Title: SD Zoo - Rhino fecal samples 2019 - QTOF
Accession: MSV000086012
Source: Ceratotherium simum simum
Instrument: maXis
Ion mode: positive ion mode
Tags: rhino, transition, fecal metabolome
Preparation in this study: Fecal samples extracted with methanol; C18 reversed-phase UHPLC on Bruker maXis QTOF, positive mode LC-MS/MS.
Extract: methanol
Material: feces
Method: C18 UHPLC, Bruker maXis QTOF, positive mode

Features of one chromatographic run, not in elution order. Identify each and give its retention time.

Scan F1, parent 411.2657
BIG PEAKS (30-100%)	120.081 [C8H10N+]; 152.108 [C9H14NO+]
MID-SIZE PEAKS (10-30%)	91.054 [C7H7+]; 117.071 [C9H9+]; 119.086 [C9H11+]
SMALL PEAKS (0-10%)	103.055; 105.070; 121.085; 123.039; 123.081; 135.080; 139.009; 162.091; 163.077; 175.027; 193.084; 209.079; 223.096; 232.173; 237.112; 281.163; 393.252
Assignment: Likely formula C25H34N2O3 ([M+H]+, ion C25H35N2O3+). RT = 5.8 min.
Structure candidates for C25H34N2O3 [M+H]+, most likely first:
  18% CCCCCCC(=O)NC(Cc1ccccc1)C(=O)NC(CO)Cc1ccccc1 (in silico)
  82% not listed

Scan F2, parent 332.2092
BIG PEAKS (30-100%)	268.191 [C15H26NO3+ (CH2O2 + H2O lost)]; 332.207 [precursor]
MID-SIZE PEAKS (10-30%)	123.045; 166.123 [C10H16NO+]; 210.151 [C12H20NO2+]; 228.159; 269.196; 314.201 [C16H28NO5+ (H2O lost)]
SMALL PEAKS (0-10%)	85.065 [C5H9O+]; 111.044 [C6H7O2+]; 119.089; 149.097 [C10H13O+]; 161.062; 163.117; 175.076 [C11H11O2+]; 184.134 [C10H18NO2+]; 202.144 [C10H20NO3+]; 250.180 [C15H24NO2+ (CH6O4 lost)]; 252.160 [C14H22NO3+ (C2H8O3 lost)]; 256.155 [C13H22NO4+ (C3H8O2 lost)]; 270.179; 288.179
Assignment: Likely formula C16H29NO6 ([M+H]+, ion C16H30NO6+). RT = 2.8 min

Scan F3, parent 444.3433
BIG PEAKS (30-100%)	115.087 [C5H11N2O+]; 116.071 [C5H10NO2+]; 133.097 [C5H13N2O2+]
MID-SIZE PEAKS (10-30%)	123.044; 123.083; 127.086; 172.110 [C7H14N3O2+]; 190.122; 255.119; 266.249 [C17H32NO+]; 444.344 [precursor]
SMALL PEAKS (0-10%)	70.067 [C4H8N+]; 95.087 [C7H11+]; 128.066; 155.081 [C7H11N2O2+]; 173.090; 181.086; 209.051; 209.083; 235.128 [C9H19N2O5+]; 237.115; 312.251
Assignment: Likely formula C23H45N3O5 ([M+H]+, ion C23H46N3O5+). Class: Carboxylic acids and derivatives. RT = 5.6 min.
Structure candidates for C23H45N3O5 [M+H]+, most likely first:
  21% CCCCCCCCCCCCCC(O)CC(=O)NCC(=O)NC(CCCN)C(=O)O (in silico)
  79% not listed

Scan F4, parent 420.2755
BIG PEAKS (30-100%)	374.272 [C23H36NO3+ (CH2O2 lost)]; 420.274 [precursor]
MID-SIZE PEAKS (10-30%)	272.204 [C18H26NO+]
SMALL PEAKS (0-10%)	134.106; 147.046 [C9H7O2+]; 161.136; 191.070; 227.094 [C11H15O5+]; 263.125; 267.092; 290.214 [C18H28NO2+]; 375.273; 384.254 [C24H34NO3+ (2 H2O lost)]; 402.265 [C24H36NO4+ (H2O lost)]; 403.274
Assignment: Composition C24H38NO5+; not identified further. RT = 4.4 min.
Structure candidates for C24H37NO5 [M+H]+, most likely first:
  19% Aspochalasin E, CC1=CC2C=C(C)C(C)C3C(CC(C)C)NC(=O)C23C(=O)CC(O)C(O)C(O)CC1
  81% not listed

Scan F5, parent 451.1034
BIG PEAKS (30-100%)	311.056 [C17H11O6+]; 433.093 [C24H17O8+ (H2O lost)]
MID-SIZE PEAKS (10-30%)	123.043; 312.060; 323.058 [C18H11O6+]; 434.095
SMALL PEAKS (0-10%)	159.093; 161.097; 197.078; 235.139; 239.094; 267.123; 269.105; 274.068; 297.040 [C16H9O6+]; 313.123; 387.091 [C23H15O6+ (CH2O2 + H2O lost)]; 408.254; 415.081 [C24H15O7+ (2 H2O lost)]; 418.073; 419.069; 449.165
Assignment: Likely formula C24H18O9 ([M+H]+, ion C24H19O9+). RT = 3.6 min

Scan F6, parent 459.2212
BIG PEAKS (30-100%)	123.043; 137.059; 165.054 [C7H10NaO3+]; 181.084; 183.064 [C7H12NaO4+]; 197.080; 255.121; 269.137 [C12H22NaO5+]
MID-SIZE PEAKS (10-30%)	121.064; 123.081 [C8H11O+]; 138.063; 139.074 [C6H12NaO2+]; 179.067; 179.106 [C9H16NaO2+]; 193.082; 195.103; 211.097; 223.093; 237.110; 271.115 [C11H20NaO6+]; 329.158 [C14H26NaO7+]; 457.297
Assignment: Composition C20H36NaO10+; not identified further. This ion alone may not settle the call. RT = 9.9 min

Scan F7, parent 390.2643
BIG PEAKS (30-100%)	272.203 [C18H26NO+]; 390.265 [precursor]
MID-SIZE PEAKS (10-30%)	290.210
SMALL PEAKS (0-10%)	101.061 [C5H9O2+]; 111.080 [C7H11O+]; 160.112 [C11H14N+]; 185.138; 291.220; 319.246; 335.180; 354.161
Assignment: Composition C23H36NO4+; not identified further. RT = 4.5 min

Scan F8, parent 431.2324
BIG PEAKS (30-100%)	120.081 [C8H10N+]; 152.108 [C9H14NO+]
MID-SIZE PEAKS (10-30%)	91.056 [C7H7+]; 117.071 [C9H9+]; 121.083
SMALL PEAKS (0-10%)	105.070 [C8H9+]; 110.094; 115.076; 119.088; 121.064; 123.042; 123.082 [C8H11O+]; 133.067 [C9H9O+]; 135.119; 137.050; 153.110; 157.018; 161.136; 162.092; 181.085; 252.141 [C17H18NO+]; 281.164
Assignment: Likely formula C27H30N2O3 ([M+H]+, ion C27H31N2O3+). Class: Carboxylic acids and derivatives. RT = 5.5 min.
Structure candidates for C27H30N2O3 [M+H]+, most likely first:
  23% O=C(CCc1ccccc1)NC(Cc1ccccc1)C(=O)NC(CO)Cc1ccccc1 (in silico)
  77% not listed
